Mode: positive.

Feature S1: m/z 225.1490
95.086,32 = C7H11+
99.044,42 = C5H7O2+
99.081,61 = C6H11O+
107.086,64 = C8H11+
109.065,31 = C7H9O+
109.101,31 = C8H13+
119.086,42 = C9H11+
121.101,52 = C9H13+
123.081,33 = C8H11O+
127.075,67 = C7H11O2+ (loss of C6H10O)
147.117,46 = C11H15+ (loss of C2H6O3)
149.096,50 = C10H13O+ (loss of C3H8O2)
149.133,52 = C11H17+ (loss of C2H4O3)
161.133,33 = C12H17+ (loss of CH2O2 + H2O)
165.128,36 = C11H17O+ (loss of C2H4O2)
189.128,57 = C13H17O+ (loss of 2 H2O)
207.138,100 = C13H19O2+ (loss of H2O)
225.148,43 = precursor
-> C13H21O3+; most likely C13H20O3 as [M+H]+. No structure assigned. Confidence 0.84. Elutes at 7.2 min.

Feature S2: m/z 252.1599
75.044,3
91.054,2
121.065,3
149.060,100 = C9H9O2+
179.070,25 = C10H11O3+ (loss of C4H11N)
220.133,84 = C13H18NO2+ (loss of CH4O)
252.159,42 = precursor
-> C14H22NO3+; most likely C14H21NO3 as [M+H]+. No structure assigned. Confidence 1.00. Elutes at 7.2 min.
Possible structures for C14H21NO3 [M+H]+ (probability): CCN(CC)C(=O)c1cccc(C(OC)OC)c1 (in silico): 0.14; N,N-diethyl-4-methoxy-3-(methoxymethyl)benzamide, CCN(CC)C(=O)c1ccc(OC)c(COC)c1: 0.04; other: 0.82

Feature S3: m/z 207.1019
91.054,5 = C7H7+
105.070,8 = C8H9+
107.086,6 = C8H11+
119.086,19 = C9H11+ (loss of C3H4O3)
121.101,5 = C9H13+ (loss of C3H2O3)
123.081,16 = C8H11O+ (loss of C4H4O2)
133.101,7 = C10H13+ (loss of C2H2O3)
143.086,10 = C11H11+ (loss of CH2O2 + H2O)
147.081,47 = C10H11O+ (loss of C2H4O2)
147.117,10
149.096,6 = C10H13O+ (loss of C2H2O2)
161.096,26 = C11H13O+ (loss of CH2O2)
161.133,5
165.091,98 = C10H13O2+ (loss of C2H2O)
171.081,6 = C12H11O+ (loss of 2 H2O)
189.091,68 = C12H13O2+ (loss of H2O)
189.127,11
207.102,100 = precursor
-> C12H15O3+; most likely C12H14O3 as [M+H]+. No structure assigned. Confidence 0.97. Elutes at 7.2 min.

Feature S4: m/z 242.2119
84.081,26 = C5H10N+
97.065,5 = C6H9O+
130.086,100 = C6H12NO2+
200.107,4
207.138,3
225.149,2
242.212,23 = precursor
-> Composition C14H28NO2+; not identified further. Confidence 1.00. Elutes at 7.3 min.

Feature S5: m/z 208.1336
100.076,13 = C5H10NO+
135.044,93 = C8H7O2+ (loss of C4H11N)
208.133,100 = precursor
-> Composition C12H18NO2+; not identified further. Confidence 1.00. Elutes at 7.3 min.

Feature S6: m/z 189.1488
75.044,72 = C3H7O2+
79.054,17 = C6H7+
81.070,33 = C6H9+
83.086,11 = C6H11+
93.070,34 = C7H9+ (loss of C3H12O3)
95.086,20 = C7H11+ (loss of C3H10O3)
97.065,87 = C6H9O+ (loss of C4H12O2)
97.101,36 = C7H13+ (loss of C3H8O3)
99.044,15 = C5H7O2+ (loss of C5H14O)
107.049,13
111.117,14 = C8H15+ (loss of C2H6O3)
115.076,100 = C6H11O2+ (loss of C4H10O)
115.112,36 = C7H15O+ (loss of C3H6O2)
119.086,23 = C9H11+ (loss of CH10O3)
121.101,46 = C9H13+ (loss of CH8O3)
129.070,10
133.101,11
139.112,60 = C9H15O+ (loss of CH6O2)
-> C10H21O3+; most likely C10H20O3 as [M+H]+. No structure assigned. Confidence 0.99. Elutes at 7.3 min.
Possible structures for C10H20O3 [M+H]+ (probability): methyl (3r)-3-hydroxynonanoate, CCCCCCC(O)CC(=O)OC: 0.15; other: 0.85

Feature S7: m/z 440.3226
81.070,2
87.080,3
97.065,23 = C6H9O+
99.080,2
115.075,100 = C6H11O2+
117.091,19 = C6H13O2+
173.118,5 = C9H17O3+
175.133,7 = C9H19O3+
233.175,2
359.186,2
387.178,2
405.190,4
-> C21H46NO8+; most likely C21H42O8 as [M+NH4]+. No structure assigned. Confidence 0.97. Elutes at 7.3 min.
Possible structures for C21H42O8 [M+NH4]+ (probability): CC(O)COC(C)COC(C)COC(C)COC(C)COC(C)COCC1CO1 (in silico): 0.13; other: 0.87

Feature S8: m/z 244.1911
81.070,14 = C6H9+
83.086,12 = C6H11+
93.070,6 = C7H9+
95.085,13 = C7H11+
97.065,4
97.101,9 = C7H13+
107.085,10 = C8H11+
111.080,4 = C7H11O+
121.101,10 = C9H13+
124.112,4 = C8H14N+
138.128,3
163.148,22 = C12H19+ (loss of CH7NO3)
173.132,7 = C13H17+ (loss of H9NO3)
180.174,42 = C12H22N+ (loss of CH2O2 + H2O)
181.158,8 = C12H21O+ (loss of CH5NO2)
198.185,7 = C12H24NO+ (loss of CH2O2)
208.169,13 = C13H22NO+ (loss of 2 H2O)
226.180,100 = C13H24NO2+ (loss of H2O)
-> C13H26NO3+; most likely C13H25NO3 as [M+H]+. No structure assigned. Confidence 0.99. Elutes at 7.4 min.
Possible structures for C13H25NO3 [M+H]+ (probability): 13-amino-13-oxotridecanoic acid, NC(=O)CCCCCCCCCCCC(=O)O (in silico): 0.21; other: 0.79

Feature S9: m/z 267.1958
119.086,7 = C9H11+
121.101,9 = C9H13+
133.101,11 = C10H13+
135.117,6 = C10H15+
147.117,11 = C11H15+
149.096,8 = C10H13O+
157.101,13
161.133,12 = C12H17+
171.117,14 = C13H15+ (loss of C3H12O3)
173.133,11 = C13H17+ (loss of C3H10O3)
175.112,15
189.128,8 = C13H17O+ (loss of C3H10O2)
189.164,10 = C14H21+ (loss of C2H6O3)
213.164,100 = C16H21+ (loss of 3 H2O)
226.180,6
231.175,39 = C16H23O+ (loss of 2 H2O)
249.185,81 = C16H25O2+ (loss of H2O)
267.196,94 = precursor
-> C16H27O3+; most likely C16H26O3 as [M+H]+. No structure assigned. Confidence 0.95. Elutes at 7.4 min.

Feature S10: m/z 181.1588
79.055,47 = C6H7+
81.070,60 = C6H9+
83.049,19 = C5H7O+ (loss of C7H14)
83.086,36 = C6H11+ (loss of C6H10O)
93.070,61 = C7H9+ (loss of C5H12O)
95.086,48 = C7H11+ (loss of C5H10O)
97.065,26 = C6H9O+ (loss of C6H12)
107.086,76 = C8H11+ (loss of C4H10O)
111.081,19 = C7H11O+ (loss of C5H10)
121.101,100 = C9H13+ (loss of C3H8O)
123.081,44 = C8H11O+ (loss of C4H10)
125.060,24
135.117,64 = C10H15+ (loss of C2H6O)
139.112,20 = C9H15O+ (loss of C3H6)
145.101,25
163.112,33
163.148,63 = C12H19+ (loss of H2O)
181.159,72 = precursor
-> Composition C12H21O+; not identified further. Confidence 1.00. Elutes at 7.4 min.

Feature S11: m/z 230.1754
79.054,3
81.070,5 = C6H9+
93.070,7 = C7H9+
95.086,5 = C7H11+
97.065,7 = C6H9O+
107.086,8 = C8H11+
109.101,3
111.080,3
111.117,3
121.101,4
135.117,37 = C10H15+ (loss of C2H9NO3)
145.101,4
152.143,20 = C10H18N+ (loss of C2H6O3)
153.127,24 = C10H17O+ (loss of C2H7NO2)
163.112,7 = C11H15O+ (loss of CH9NO2)
170.154,7 = C10H20NO+ (loss of C2H4O2)
180.138,8 = C11H18NO+ (loss of CH6O2)
198.149,100 = C11H20NO2+ (loss of CH4O)
-> C12H24NO3+; most likely C12H23NO3 as [M+H]+. No structure assigned. Confidence 1.00. Elutes at 7.4 min.

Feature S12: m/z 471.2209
83.049,2 = C5H7O+
95.086,3 = C7H11+
101.060,4 = C5H9O2+
105.070,2 = C8H9+
107.086,3 = C8H11+
109.101,2 = C8H13+
111.044,9 = C6H7O2+
121.101,2 = C9H13+
129.055,3 = C6H9O3+
137.096,2 = C9H13O+
147.117,2 = C11H15+
169.086,3 = C9H13O3+
187.096,4 = C9H15O4+
227.089,30 = C9H16NaO5+
245.139,9 = C12H21O5+
267.121,15 = C12H20NaO5+
413.178,3 = C18H30NaO9+ (loss of C3H6O)
471.221,100 = precursor
-> C21H36NaO10+; most likely C21H36O10 as [M+Na]+. No structure assigned. Confidence 0.94. Elutes at 7.4 min.

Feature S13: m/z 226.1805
81.070,5 = C6H9+
83.086,6 = C6H11+
93.070,2 = C7H9+
95.086,6 = C7H11+
97.101,3 = C7H13+
107.086,4 = C8H11+
110.097,5 = C7H12N+
121.101,4 = C9H13+
137.133,2 = C10H17+ (loss of C3H7NO2)
138.091,4 = C8H12NO+ (loss of C5H12O)
163.148,5 = C12H19+ (loss of CH5NO2)
167.086,2
173.133,2 = C13H17+ (loss of 2 H2O + NH3)
180.175,26 = C12H22N+ (loss of CH2O2)
181.159,2
198.185,4 = C12H24NO+ (loss of CO)
208.170,46 = C13H22NO+ (loss of H2O)
226.180,100 = precursor
-> Composition C13H24NO2+; not identified further. Confidence 0.99. Elutes at 7.4 min.

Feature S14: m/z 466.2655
81.070,11 = C6H9+
83.049,11 = C5H7O+
95.049,9 = C6H7O+
95.086,11 = C7H11+
101.060,20 = C5H9O2+
107.086,10 = C8H11+
109.101,10 = C8H13+
111.044,63 = C6H7O2+
121.101,10 = C9H13+
129.055,21 = C6H9O3+
169.086,26 = C9H13O3+
187.097,73 = C9H15O4+
227.127,20 = C12H19O4+
245.139,100 = C12H21O5+
373.187,39 = C18H29O8+ (loss of C3H11NO2)
385.201,13
413.196,9
431.229,52 = C21H35O9+ (loss of H2O + NH3)
-> C21H40NO10+; most likely C21H36O10 as [M+NH4]+. No structure assigned. Confidence 0.91. Elutes at 7.5 min.

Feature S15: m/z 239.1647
95.049,81 = C6H7O+
95.086,10 = C7H11+
105.034,100 = C7H5O+
107.086,9 = C8H11+
109.101,12 = C8H13+
113.060,93 = C6H9O2+
119.086,16 = C9H11+
121.101,31 = C9H13+
123.081,22 = C8H11O+
133.101,9 = C10H13+
145.101,15 = C11H13+ (loss of C3H10O3)
161.133,10 = C12H17+ (loss of C2H6O3)
163.076,80
163.112,10 = C11H15O+ (loss of C3H8O2)
185.133,9 = C14H17+ (loss of 3 H2O)
203.143,10 = C14H19O+ (loss of 2 H2O)
221.154,15 = C14H21O2+ (loss of H2O)
239.164,9 = precursor
-> C14H23O3+; most likely C14H22O3 as [M+H]+. No structure assigned. Confidence 0.83. Elutes at 7.5 min.

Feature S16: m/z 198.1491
79.054,16 = C6H7+
81.070,25 = C6H9+
91.054,20 = C7H7+
93.070,32 = C7H9+
95.086,17 = C7H11+
97.065,21 = C6H9O+
107.086,36 = C8H11+ (loss of C3H9NO2)
109.101,10 = C8H13+ (loss of C3H7NO2)
111.081,12 = C7H11O+ (loss of C4H9NO)
111.117,16 = C8H15+ (loss of C3H5NO2)
114.092,12 = C6H12NO+ (loss of C5H8O)
121.102,12 = C9H13+ (loss of C2H7NO2)
135.117,85 = C10H15+ (loss of CH5NO2)
152.144,71 = C10H18N+ (loss of CH2O2)
153.128,35 = C10H17O+ (loss of CH3NO)
163.113,11 = C11H15O+ (loss of H2O + NH3)
170.154,16 = C10H20NO+ (loss of CO)
198.149,100 = precursor
-> Composition C11H20NO2+; not identified further. Confidence 1.00. Elutes at 7.5 min.

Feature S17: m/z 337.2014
97.029,34 = C5H5O2+
119.086,7 = C9H11+
123.081,11 = C8H11O+
129.055,7 = C6H9O3+
133.101,7 = C10H13+
151.076,34 = C9H11O2+
175.112,9 = C12H15O+
189.127,12 = C13H17O+
207.138,17 = C13H19O2+
217.123,7 = C14H17O2+
235.133,100 = C14H19O3+
273.185,7 = C18H25O2+ (loss of CH2O2 + H2O)
301.180,7 = C19H25O3+ (loss of 2 H2O)
305.175,11 = C18H25O4+ (loss of CH4O)
319.154,9
319.191,11 = C19H27O4+ (loss of H2O)
319.227,7
337.201,97 = precursor
-> Composition C19H29O5+; not identified further. Confidence 1.00. Elutes at 7.5 min.

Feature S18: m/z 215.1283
81.070,8 = C6H9+
83.049,29 = C5H7O+
95.086,15 = C7H11+
101.060,92 = C5H9O2+
107.086,7 = C8H11+
109.101,9 = C8H13+
111.044,100 = C6H7O2+
123.081,7 = C8H11O+ (loss of C3H8O3)
129.055,74 = C6H9O3+ (loss of C5H10O)
137.097,6 = C9H13O+ (loss of C2H6O3)
147.065,37 = C6H11O4+ (loss of C5H8)
169.101,7
173.096,7
179.108,6 = C11H15O2+ (loss of 2 H2O)
187.112,6
197.096,6
198.050,48
215.128,52 = precursor
-> C11H19O4+; most likely C11H18O4 as [M+H]+. No structure assigned. Confidence 0.78. Elutes at 7.5 min.

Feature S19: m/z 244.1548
81.070,5 = C6H9+
83.086,3
84.081,68 = C5H10N+
95.086,5 = C7H11+
107.086,4 = C8H11+
121.101,4
128.071,10 = C6H10NO2+
144.102,100 = C7H14NO2+
149.133,3
163.148,6
170.081,3
173.133,3
180.175,8
188.092,3
191.143,4
209.154,9
226.180,26
227.164,4
-> Composition C12H22NO4+; not identified further. Confidence 1.00. Elutes at 7.5 min.

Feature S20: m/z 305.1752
95.086,19 = C7H11+
107.086,21 = C8H11+
119.086,18 = C9H11+
133.101,19 = C10H13+
145.101,20 = C11H13+
159.117,23 = C12H15+
171.117,19 = C13H15+
185.133,18 = C14H17+
201.127,19 = C14H17O+
227.142,17 = C16H19O+ (loss of C2H6O3)
241.159,20 = C17H21O+ (loss of CH2O2 + H2O)
245.153,22 = C16H21O2+ (loss of C2H4O2)
259.170,30 = C17H23O2+ (loss of CH2O2)
269.154,23 = C18H21O2+ (loss of 2 H2O)
287.129,17
287.164,57 = C18H23O3+ (loss of H2O)
287.200,17
305.174,100 = precursor
-> Composition C18H25O4+; not identified further. Confidence 1.00. Elutes at 7.5 min.

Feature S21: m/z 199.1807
83.086,13 = C6H11+
100.076,86 = C5H10NO+ (loss of C6H13N)
117.102,7 = C5H13N2O+ (loss of C6H10)
199.180,100 = precursor
-> C11H23N2O+; most likely C11H22N2O as [M+H]+. No structure assigned. Confidence 0.93. Elutes at 7.5 min.
Possible structures for C11H22N2O [M+H]+ (probability): O=CNCCCCNC1CCCCC1 (in silico): 0.10; 3-cyclohexyl-1,1-diethylurea, CCN(CC)C(=O)NC1CCCCC1: 0.10; N-[3-(cyclohexylamino)propyl]acetamide, CC(=O)NCCCNC1CCCCC1 (in silico): 0.04; other: 0.76

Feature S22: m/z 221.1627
95.049,100 = C6H7O+
99.044,12
105.034,27
105.070,13 = C8H9+
107.086,11 = C8H11+
119.086,19 = C9H11+
121.101,19 = C9H13+
133.101,14 = C10H13+ (loss of CH9N2NaO)
147.117,10 = C11H15+ (loss of H7N2NaO)
159.117,12
161.096,13
161.133,19
163.075,19
163.112,15
175.112,15
185.133,11
203.107,21
203.143,17
-> C11H22N2NaO+; most likely C11H22N2O as [M+Na]+. No structure assigned. Another ion of the same compound would help confirm this. Confidence 0.92. Elutes at 7.5 min.

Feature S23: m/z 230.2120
81.070,36 = C6H9+
83.086,49 = C6H11+
93.070,20 = C7H9+
95.086,50 = C7H11+
97.065,22 = C6H9O+
97.101,60 = C7H13+
107.086,29 = C8H11+
109.101,19 = C8H13+
111.081,21 = C7H11O+
111.117,20 = C8H15+
121.101,54 = C9H13+
125.096,21 = C8H13O+
135.117,37 = C10H15+ (loss of C3H13NO2)
139.112,21
177.164,100 = C13H21+ (loss of 2 H2O + NH3)
195.174,53 = C13H23O+ (loss of H2O + NH3)
212.201,25 = C13H26NO+ (loss of H2O)
230.212,12 = precursor
-> Composition C13H28NO2+; not identified further. Class: Fatty Acyls. Confidence 0.99. Elutes at 7.6 min.

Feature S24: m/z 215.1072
81.070,3 = C6H9+
95.086,5 = C7H11+
105.070,3 = C8H9+
107.086,3 = C8H11+
109.101,5
111.044,3 = C6H7O2+
119.086,3 = C9H11+ (loss of C5H4O2)
123.081,2 = C8H11O+ (loss of C6H4O)
129.055,2
131.086,4 = C10H11+ (loss of C4H4O2)
159.117,49 = C12H15+ (loss of C2O2)
169.101,5 = C13H13+ (loss of CH2O2)
171.081,12 = C12H11O+ (loss of C2H4O)
173.096,2 = C12H13O+ (loss of C2H2O)
187.112,23 = C13H15O+ (loss of CO)
197.096,2 = C14H13O+ (loss of H2O)
198.050,3
215.107,100 = precursor
-> Composition C14H15O2+; not identified further. Confidence 1.00. Elutes at 7.6 min.

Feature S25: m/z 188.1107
86.097,2 = C5H12N+
87.026,1 = C4H7S+
89.042,11 = C4H9S+ (loss of C5H9NO)
90.001,1 = C2H4NOS+ (loss of C7H14)
102.091,2 = C5H12NO+ (loss of C4H6S)
104.017,4 = C3H6NOS+ (loss of C6H12)
110.105,1
114.092,4 = C6H12NO+ (loss of C3H6S)
132.048,6 = C5H10NOS+ (loss of C4H8)
146.064,11 = C6H12NOS+ (loss of C3H6)
188.110,100 = precursor
-> Composition C9H18NOS+; not identified further. Confidence 0.96. Elutes at 7.6 min.

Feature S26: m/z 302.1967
81.070,5 = C6H9+
95.086,13 = C7H11+
97.065,45 = C6H9O+
99.044,100 = C5H7O2+
99.080,10 = C6H11O+
101.060,8 = C5H9O2+
107.086,5 = C8H11+
109.065,6 = C7H9O+
109.101,6 = C8H13+
113.060,22 = C6H9O2+
115.075,10 = C6H11O2+
123.081,8 = C8H11O+
125.096,5 = C8H13O+
127.075,17 = C7H11O2+
157.086,34 = C8H13O3+
167.107,4 = C10H15O2+
261.110,17
267.158,6
-> Composition C15H28NO5+; not identified further. Confidence 0.98. Elutes at 7.6 min.

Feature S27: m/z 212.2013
81.070,37 = C6H9+
83.086,50 = C6H11+
93.070,19 = C7H9+
95.086,48 = C7H11+
97.065,25 = C6H9O+
97.101,79 = C7H13+
100.076,24 = C5H10NO+
107.086,24 = C8H11+
109.101,18 = C8H13+
111.081,23 = C7H11O+
111.117,25 = C8H15+
114.091,29 = C6H12NO+ (loss of C7H14)
121.101,41
128.107,19 = C7H14NO+ (loss of C6H12)
135.117,31 = C10H15+ (loss of C3H11NO)
177.164,87 = C13H21+ (loss of H2O + NH3)
195.175,51 = C13H23O+ (loss of NH3)
212.201,100 = precursor
-> Composition C13H26NO+; not identified further. Confidence 0.99. May be an in-source fragment of S23. Elutes at 7.6 min.

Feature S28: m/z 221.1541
95.049,14 = C6H7O+
105.070,8 = C8H9+
107.086,4
117.070,2
119.086,3
121.101,13 = C9H13+
123.081,12 = C8H11O+ (loss of C6H10O)
130.078,3
133.101,2
145.101,57 = C11H13+ (loss of C3H8O2)
161.133,4 = C12H17+ (loss of C2H4O2)
163.112,100 = C11H15O+ (loss of C3H6O)
203.143,3
221.154,5 = precursor
-> Composition C14H21O2+; not identified further. Confidence 1.00. Elutes at 7.6 min.

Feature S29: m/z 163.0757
79.055,2
91.054,3
95.049,5 = C6H7O+ (loss of C4H4O)
105.034,100 = C7H5O+ (loss of C3H6O)
105.070,12 = C8H9+ (loss of C2H2O2)
107.086,3
117.070,7 = C9H9+ (loss of CH2O2)
121.101,7
130.078,6
133.029,12 = C8H5O2+ (loss of C2H6)
135.044,10 = C8H7O2+ (loss of C2H4)
143.086,2
145.065,5 = C10H9O+ (loss of H2O)
145.101,43
163.076,32 = precursor
-> Composition C10H11O2+; not identified further. Confidence 1.00. Elutes at 7.6 min.
Possible structures for C10H10O2 [M+H]+ (probability): Allyl benzoate, C=CCOC(=O)c1ccccc1: 0.17; Benzoylacetone, CC(=O)CC(=O)c1ccccc1: 0.10; cyclopropyl benzoate, O=C(OC1CC1)c1ccccc1: 0.06; other: 0.67

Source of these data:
Source given for the study: environmental samples
MS platform: Q Exactive
Preparation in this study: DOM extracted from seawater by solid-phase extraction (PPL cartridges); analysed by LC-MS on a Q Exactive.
Setting: coral reef
Method: Q Exactive LC-MS
Extract: solid-phase extraction (PPL)
Material: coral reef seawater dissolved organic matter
Project: DOM - Curacao Coral Reef
Keywords: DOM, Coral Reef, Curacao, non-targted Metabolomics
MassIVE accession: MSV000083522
